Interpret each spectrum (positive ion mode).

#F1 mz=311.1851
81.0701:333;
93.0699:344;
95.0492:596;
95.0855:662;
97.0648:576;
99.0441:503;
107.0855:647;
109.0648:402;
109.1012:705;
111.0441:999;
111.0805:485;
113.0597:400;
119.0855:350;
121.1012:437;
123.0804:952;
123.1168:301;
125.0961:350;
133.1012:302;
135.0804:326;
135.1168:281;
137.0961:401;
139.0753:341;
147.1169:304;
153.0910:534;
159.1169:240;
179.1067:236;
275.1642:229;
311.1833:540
Unknown. It comes off at 519 s.

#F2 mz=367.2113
81.0701:249 C6H9+;
93.0700:237 C7H9+;
95.0856:528 C7H11+;
97.0649:359 C6H9O+;
99.0441:317 C5H7O2+;
99.0804:192 C6H11O+;
107.0856:365 C8H11+;
109.0649:390 C7H9O+;
109.1013:474 C8H13+;
111.0441:194 C6H7O2+;
111.0805:259 C7H11O+;
113.0597:303 C6H9O2+;
119.0857:257 C9H11+;
121.1013:453;
123.0419:190;
123.0805:944;
127.0754:186 C7H11O2+;
133.1012:205 C10H13+;
135.0804:223 C9H11O+;
137.0962:315;
139.0754:321 C8H11O2+;
149.0963:219 C10H13O+;
151.1482:353 C11H19+;
153.0910:186 C9H13O2+;
165.0910:263 C10H13O2+;
179.1066:198 C11H15O2+;
349.2009:204 C20H29O5+;
367.2102:999 C20H31O6+ precursor
Tentative composition C20H31O6+. It comes off at 520 s.

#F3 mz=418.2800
81.0700:31;
95.0855:62 C7H11+;
96.0808:187 C6H10N+;
97.0648:103 C6H9O+;
99.0441:75 C5H7O2+;
107.0856:49 C8H11+;
109.0648:65 C7H9O+;
109.1012:64 C8H13+;
111.0440:58 C6H7O2+;
111.0804:50 C7H11O+;
113.0596:63 C6H9O2+;
114.0914:999 C6H12NO+;
115.0754:40 C6H11O2+;
121.1012:50;
123.0804:95;
125.0960:32;
129.0910:89 C7H13O2+;
137.0960:39;
139.0753:33;
141.0909:47 C8H13O2+;
155.0704:36;
178.1225:54 C11H16NO+;
179.1066:31;
206.1176:148 C12H16NO2+;
224.1282:204 C12H18NO3+;
228.1594:44 C12H22NO3+;
256.1544:165 C13H22NO4+;
268.1545:33
Likely formula C21H39NO7 ([M+H]+, ion C21H40NO7+). It comes off at 528 s.

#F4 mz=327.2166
81.0700:437 C6H9+;
93.0699:350 C7H9+;
95.0855:941 C7H11+;
97.0648:464 C6H9O+;
107.0855:719 C8H11+;
109.0648:480 C7H9O+;
109.1012:998 C8H13+;
111.0804:397 C7H11O+;
113.0597:425 C6H9O2+;
119.0856:409 C9H11+;
121.1012:763;
123.0804:759;
123.1168:564 C9H15+;
125.0961:364 C8H13O+;
133.1012:396 C10H13+;
135.1168:605 C10H15+;
137.0961:499;
139.0753:347 C8H11O2+;
147.1168:396 C11H15+;
151.1119:310 C10H15O+;
205.1585:321 C14H21O+;
221.1900:659 C15H25O+;
239.2006:695 C15H27O2+;
245.1901:544 C17H25O+;
263.2007:999 C17H27O2+;
273.1850:416 C18H25O2+;
281.2111:610 C17H29O3+;
291.1956:567 C18H27O3+
The ion is C18H31O5+. It comes off at 535 s.

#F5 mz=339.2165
81.0700:365 C6H9+;
83.0856:290 C6H11+;
95.0855:667 C7H11+;
97.0648:464 C6H9O+;
99.0440:287 C5H7O2+;
107.0855:664 C8H11+;
109.0648:475 C7H9O+;
109.1012:876 C8H13+;
111.0440:537 C6H7O2+;
111.0804:370 C7H11O+;
113.0597:449 C6H9O2+;
119.0856:398 C9H11+;
121.1012:661;
123.0804:999;
123.1167:424 C9H15+;
125.0961:300 C8H13O+;
133.1012:321 C10H13+;
135.0804:331 C9H11O+;
135.1168:379 C10H15+;
137.0961:514;
147.1168:290 C11H15+;
149.0960:351 C10H13O+;
149.1325:431 C11H17+;
175.1117:425 C12H15O+;
177.1273:290 C12H17O+;
303.1957:536 C19H27O3+;
321.2061:452 C19H29O4+;
339.2155:666 C19H31O5+ precursor
The ion is C19H31O5+. It comes off at 539 s.

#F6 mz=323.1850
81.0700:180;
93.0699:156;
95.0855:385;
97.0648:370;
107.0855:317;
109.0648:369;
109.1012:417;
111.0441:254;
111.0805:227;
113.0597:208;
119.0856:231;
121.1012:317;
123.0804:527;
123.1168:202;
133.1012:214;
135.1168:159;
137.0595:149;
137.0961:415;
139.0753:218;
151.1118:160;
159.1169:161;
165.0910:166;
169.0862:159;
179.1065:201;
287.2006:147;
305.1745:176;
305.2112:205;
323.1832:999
Not annotated. It comes off at 540 s.

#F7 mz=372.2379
81.0700:163 C6H9+;
95.0855:210 C7H11+;
97.0648:171 C6H9O+;
99.0804:590 C6H11O+;
101.0598:132 C5H9O2+;
107.0855:195 C8H11+;
109.0648:244 C7H9O+;
109.1012:279 C8H13+;
111.0805:260 C7H11O+;
113.0597:521 C6H9O2+;
114.0914:150;
121.1012:198;
123.0805:232;
123.1168:139 C9H15+;
125.0961:173 C8H13O+;
127.0754:999 C7H11O2+;
137.0961:128;
149.0961:112 C10H13O+;
151.1118:101 C10H15O+;
151.1482:98 C11H19+;
153.0911:151 C9H13O2+;
167.1068:160 C10H15O2+;
185.1174:148 C10H17O3+;
305.1745:111 C18H25O4+;
309.2063:126 C18H29O4+;
319.2274:132;
337.2010:227 C19H29O5+;
355.2118:388 C19H31O6+
The ion is C19H34NO6+. It comes off at 540 s.

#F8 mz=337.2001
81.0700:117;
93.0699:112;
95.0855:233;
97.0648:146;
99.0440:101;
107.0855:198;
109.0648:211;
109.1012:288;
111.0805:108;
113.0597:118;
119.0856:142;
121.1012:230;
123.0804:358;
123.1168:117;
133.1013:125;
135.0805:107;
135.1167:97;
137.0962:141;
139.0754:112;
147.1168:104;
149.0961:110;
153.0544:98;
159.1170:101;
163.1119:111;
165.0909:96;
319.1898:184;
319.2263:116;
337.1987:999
Unassigned. It comes off at 541 s.

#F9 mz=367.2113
81.0700:262 C6H9+;
93.0699:285 C7H9+;
95.0856:519 C7H11+;
97.0648:476 C6H9O+;
99.0441:257 C5H7O2+;
107.0856:482 C8H11+;
109.0649:476 C7H9O+;
109.1012:599 C8H13+;
111.0441:213 C6H7O2+;
111.0805:345 C7H11O+;
113.0597:345 C6H9O2+;
119.0856:277 C9H11+;
121.1012:570;
123.0804:999;
123.1168:231 C9H15+;
125.0961:217 C8H13O+;
133.1013:286 C10H13+;
135.0804:249 C9H11O+;
135.1168:264 C10H15+;
137.0961:434;
139.0754:374 C8H11O2+;
145.1011:197 C11H13+;
147.1170:203 C11H15+;
149.0961:235 C10H13O+;
153.0909:245 C9H13O2+;
163.1117:221 C11H15O+;
179.1068:248 C11H15O2+;
367.2097:685 C20H31O6+ precursor
Tentative composition C20H31O6+. It comes off at 541 s.

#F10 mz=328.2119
95.0854:122 C7H11+;
97.0647:130 C6H9O+;
107.0854:177 C8H11+;
109.1011:224 C8H13+;
111.0803:107 C7H11O+;
113.0596:106 C6H9O2+;
121.1011:118;
123.0804:163;
137.0960:181;
149.0960:372 C10H13O+;
165.0910:114 C10H13O2+;
187.1478:85 C14H19+;
191.1064:149;
201.1118:87 C10H17O4+;
201.1636:221 C15H21+;
215.1432:128 C15H19O+;
219.1015:125;
229.1586:575 C16H21O+;
247.1692:373 C16H23O2+;
257.1535:258 C17H21O2+;
265.1799:110 C16H25O3+;
265.2162:87;
275.1642:999 C17H23O3+;
275.1990:93;
293.1748:588 C17H25O4+;
293.2106:129;
311.1854:426 C17H27O5+;
311.2218:130
Likely formula C17H26O5 ([M+NH4]+, ion C17H30NO5+). It comes off at 544 s.

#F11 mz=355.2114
81.0700:565 C6H9+;
83.0856:281 C6H11+;
93.0699:398 C7H9+;
95.0855:874 C7H11+;
97.0648:552 C6H9O+;
99.0440:333 C5H7O2+;
99.0804:562 C6H11O+;
107.0855:758 C8H11+;
109.0647:760 C7H9O+;
109.1011:999 C8H13+;
111.0804:621 C7H11O+;
113.0596:703 C6H9O2+;
119.0854:390 C9H11+;
121.1011:678;
123.0804:850;
123.1167:484 C9H15+;
125.0960:460 C8H13O+;
127.0753:815 C7H11O2+;
133.1011:327 C10H13+;
135.0804:330 C9H11O+;
135.1167:419 C10H15+;
137.0960:551;
139.0753:325 C8H11O2+;
147.1168:299 C11H15+;
149.0962:337 C10H13O+;
151.1117:282 C10H15O+;
153.0910:346 C9H13O2+;
319.2266:305
The ion is C19H31O6+. It comes off at 546 s.

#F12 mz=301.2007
81.0699:210 C6H9+;
83.0856:182 C6H11+;
95.0854:370 C7H11+;
97.0647:162 C6H9O+;
97.1011:157 C7H13+;
107.0854:485 C8H11+;
109.1011:999 C8H13+;
111.0439:216 C6H7O2+;
111.0803:175 C7H11O+;
113.0596:322 C6H9O2+;
115.0753:152 C6H11O2+;
121.1011:243;
123.0803:277;
123.1166:207 C9H15+;
125.0960:220 C8H13O+;
135.1166:141 C10H15+;
147.1167:187 C11H15+;
163.1480:450 C12H19+;
165.1273:142 C11H17O+;
181.1585:298 C12H21O+;
187.1478:253 C14H19+;
205.1586:835 C14H21O+;
215.1431:240 C15H19O+;
223.1691:908 C14H23O2+;
233.1535:532 C15H21O2+;
237.1847:232 C15H25O2+;
251.1639:411 C15H23O3+;
269.1746:661 C15H25O4+
Likely formula C16H28O5 ([M+H]+, ion C16H29O5+). It comes off at 550 s.

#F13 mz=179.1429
79.0544:67 C6H7+;
81.0700:306 C6H9+;
83.0492:50 C5H7O+;
83.0855:54 C6H11+;
91.0542:91 C7H7+;
93.0699:218 C7H9+;
95.0855:571 C7H11+;
97.0647:49 C6H9O+;
105.0698:290 C8H9+;
107.0854:212 C8H11+;
109.0648:165 C7H9O+;
109.1011:651 C8H13+;
119.0855:479 C9H11+;
121.0648:158 C8H9O+;
121.1011:999;
123.0803:266;
123.1167:279 C9H15+;
133.1011:330 C10H13+;
135.1168:121 C10H15+;
136.0883:75;
137.0599:62;
137.0960:879;
137.1322:92 C10H17+;
151.0284:72;
151.1117:131 C10H15O+;
161.0960:237;
161.1324:538 C12H17+;
179.1428:919 C12H19O+ precursor
The ion is C12H19O+. It comes off at 554 s.

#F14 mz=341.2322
81.0700:276 C6H9+;
83.0856:345 C6H11+;
95.0855:620 C7H11+;
97.0648:303 C6H9O+;
107.0855:477 C8H11+;
109.0648:257 C7H9O+;
109.1012:999 C8H13+;
113.0596:306 C6H9O2+;
119.0855:254 C9H11+;
121.1011:579;
123.0804:372;
123.1167:370 C9H15+;
135.1167:322 C10H15+;
137.0960:939;
149.1324:533 C11H17+;
151.1118:450 C10H15O+;
151.1481:462 C11H19+;
155.1066:411 C9H15O2+;
161.1324:290 C12H17+;
177.1273:659 C12H17O+;
235.2056:410 C16H27O+;
259.2056:296 C18H27O+;
269.1898:497 C19H25O+;
277.2161:579 C18H29O2+;
287.2004:926 C19H27O2+;
295.2266:373 C18H31O3+;
305.2105:739 C19H29O3+;
323.2207:389 C19H31O4+
The ion is C19H33O5+. It comes off at 555 s.

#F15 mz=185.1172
79.0544:241 C6H7+;
81.0700:183 C6H9+;
83.0492:53 C5H7O+;
83.0856:464 C6H11+;
91.0542:42 C7H7+;
93.0698:152 C7H9+;
95.0855:32 C7H11+;
97.0648:46 C6H9O+;
97.1011:999 C7H13+;
107.0855:414 C8H11+;
109.0648:33;
109.1011:59 C8H13+;
111.0803:95 C7H11O+;
121.1011:53;
125.0960:530 C8H13O+;
127.1116:31;
135.0803:89;
149.1324:51
Level 3: related to the [M+H-H2O]+ ion of Brassylic acid, O=C(O)CCCCCCCCCCCC(=O)O, with -C3H6 (-42.0470 Da). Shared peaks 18, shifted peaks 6. Ion formula C10H17O3+. Treat the relationship as a lead only. It comes off at 556 s.

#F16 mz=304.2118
81.0699:177 C6H9+;
87.0805:101 C5H11O+;
93.0698:119 C7H9+;
95.0855:454 C7H11+;
97.0648:605 C6H9O+;
99.0440:492 C5H7O2+;
99.0803:115 C6H11O+;
101.0597:407 C5H9O2+;
109.1012:999 C8H13+;
111.0440:104 C6H7O2+;
111.0804:102 C7H11O+;
115.0753:161 C6H11O2+;
119.0855:93 C9H11+;
123.0803:148;
129.0909:623 C7H13O2+;
135.1167:150 C10H15+;
137.0960:294;
139.0752:122 C8H11O2+;
149.1324:96 C11H17+;
159.1167:305 C12H15+;
177.1273:528 C12H17O+;
195.1378:93 C12H19O2+;
205.1222:173 C13H17O2+;
209.1535:501 C13H21O2+;
223.1328:301 C13H19O3+;
241.1434:100 C13H21O4+;
255.1590:262 C14H23O4+;
287.1850:101 C15H27O5+
The ion is C15H30NO5+. It comes off at 561 s.

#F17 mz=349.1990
81.0700:55 C6H9+;
83.0856:39 C6H11+;
93.0699:44 C7H9+;
95.0855:87 C7H11+;
97.0647:51 C6H9O+;
107.0855:79 C8H11+;
109.0648:68 C7H9O+;
109.1012:99 C8H13+;
111.0441:42 C6H7O2+;
111.0803:53 C7H11O+;
113.0596:48 C6H9O2+;
119.0854:54 C9H11+;
121.1011:89;
123.0416:79 C5H8NaO2+;
123.0803:158;
123.1166:50 C9H15+;
133.1010:49 C10H13+;
135.0804:41 C9H11O+;
135.1168:47 C10H15+;
137.0960:62;
139.0753:50 C8H11O2+;
149.0961:48 C10H13O+;
235.1305:284 C12H20NaO3+;
249.1461:136 C13H22NaO3+;
291.1573:45 C15H24NaO4+;
331.1898:41;
331.2270:43;
349.1986:999 C18H30NaO5+ precursor
The ion is C18H30NaO5+. Another ion of the same compound would help confirm this. It comes off at 568 s.

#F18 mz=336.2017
75.0443:109 C3H7O2+;
81.0700:112 C6H9+;
83.0492:329 C5H7O+;
83.0855:88 C6H11+;
85.0649:292 C5H9O+;
86.0728:62;
91.0541:92 C7H7+;
93.0699:284 C7H9+;
95.0492:185 C6H7O+;
95.0855:566 C7H11+;
97.0648:235 C6H9O+;
99.0440:820 C5H7O2+;
101.0598:91 C5H9O2+;
107.0855:139 C8H11+;
109.0648:122 C7H9O+;
109.1012:180 C8H13+;
111.0804:999 C7H11O+;
113.0597:486 C6H9O2+;
119.0855:65 C9H11+;
121.1011:122;
123.0804:128;
123.1167:54 C9H15+;
125.0960:64 C8H13O+;
133.1013:70 C10H13+;
135.1167:52 C10H15+;
137.0962:85;
159.1171:54 C12H15+;
318.2139:65
The ion is C15H30NO7+. It comes off at 570 s.

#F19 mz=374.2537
81.0700:557 C6H9+;
83.0856:391 C6H11+;
85.0648:999 C5H9O+;
93.0698:318 C7H9+;
95.0854:930 C7H11+;
97.0648:779 C6H9O+;
99.0440:542 C5H7O2+;
99.0803:616 C6H11O+;
101.0596:333 C5H9O2+;
107.0854:557 C8H11+;
109.0647:560 C7H9O+;
109.1011:940 C8H13+;
111.0803:393 C7H11O+;
113.0596:564 C6H9O2+;
119.0854:258 C9H11+;
121.1010:649;
123.0803:700;
123.1167:670 C9H15+;
125.0960:330 C8H13O+;
133.1011:265 C10H13+;
135.1167:360 C10H15+;
137.0960:316;
139.0753:254 C8H11O2+;
141.0909:396 C8H13O2+;
169.0859:326 C9H13O3+;
261.1848:314 C17H25O2+;
279.1958:326 C17H27O3+;
293.2471:238
Likely formula C19H32O6 ([M+NH4]+, ion C19H36NO6+). It comes off at 570 s.

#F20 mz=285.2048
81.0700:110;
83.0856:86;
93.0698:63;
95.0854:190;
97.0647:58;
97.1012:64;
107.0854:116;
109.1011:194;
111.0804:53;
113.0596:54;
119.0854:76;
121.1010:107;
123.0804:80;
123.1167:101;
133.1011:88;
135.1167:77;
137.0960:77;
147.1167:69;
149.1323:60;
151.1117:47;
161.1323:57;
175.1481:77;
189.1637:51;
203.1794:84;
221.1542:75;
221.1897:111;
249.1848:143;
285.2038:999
Unassigned. It comes off at 574 s.

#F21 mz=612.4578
93.0700:67 C7H9+;
95.0490:77 C6H7O+;
95.0856:79 C7H11+;
96.0809:93 C6H10N+;
97.0647:177 C6H9O+;
107.0856:99 C8H11+;
109.0649:138 C7H9O+;
111.0804:73 C7H11O+;
113.0597:83 C6H9O2+;
114.0913:999 C6H12NO+;
121.1012:79;
123.0803:155;
129.0910:85 C7H13O2+;
139.0751:68 C8H11O2+;
146.1178:100 C7H16NO2+;
169.0858:68 C9H13O3+;
208.1331:233 C12H18NO2+;
228.1596:98 C12H22NO3+;
241.1918:71 C13H25N2O2+;
242.1747:337 C13H24NO3+;
258.1693:78 C13H24NO4+;
259.2011:141 C13H27N2O3+;
354.2766:68;
355.2587:133 C19H35N2O4+;
372.2856:69 C19H38N3O4+;
466.3274:709 C25H44N3O5+;
484.3387:197 C25H46N3O6+;
612.4616:147 C33H62N3O7+ precursor
The ion is C33H62N3O7+. It comes off at 575 s.

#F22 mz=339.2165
81.0700:453 C6H9+;
83.0856:316 C6H11+;
93.0699:347 C7H9+;
95.0855:894 C7H11+;
97.0648:374 C6H9O+;
99.0440:264 C5H7O2+;
107.0855:623 C8H11+;
109.0647:439 C7H9O+;
109.1012:999 C8H13+;
111.0440:243 C6H7O2+;
111.0804:383 C7H11O+;
113.0596:378 C6H9O2+;
119.0854:359 C9H11+;
121.1011:632;
123.0804:757;
123.1167:539 C9H15+;
125.0961:269 C8H13O+;
133.1011:367 C10H13+;
135.1167:421 C10H15+;
137.0960:430;
139.0753:352 C8H11O2+;
147.1167:289 C11H15+;
149.1325:296 C11H17+;
151.1118:296 C10H15O+;
303.1952:282 C19H27O3+;
303.2315:229;
321.2424:278;
339.2157:299 C19H31O5+ precursor
The ion is C19H31O5+. It comes off at 575 s.

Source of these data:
Source given for the study: environmental samples
Instrument: Q Exactive
Study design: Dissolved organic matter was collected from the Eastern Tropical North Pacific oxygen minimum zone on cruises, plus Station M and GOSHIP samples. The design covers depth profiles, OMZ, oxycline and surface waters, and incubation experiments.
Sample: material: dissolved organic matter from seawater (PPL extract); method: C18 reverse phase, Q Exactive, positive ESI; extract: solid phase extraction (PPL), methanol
Title: Lab ETNP 2017 and 2018
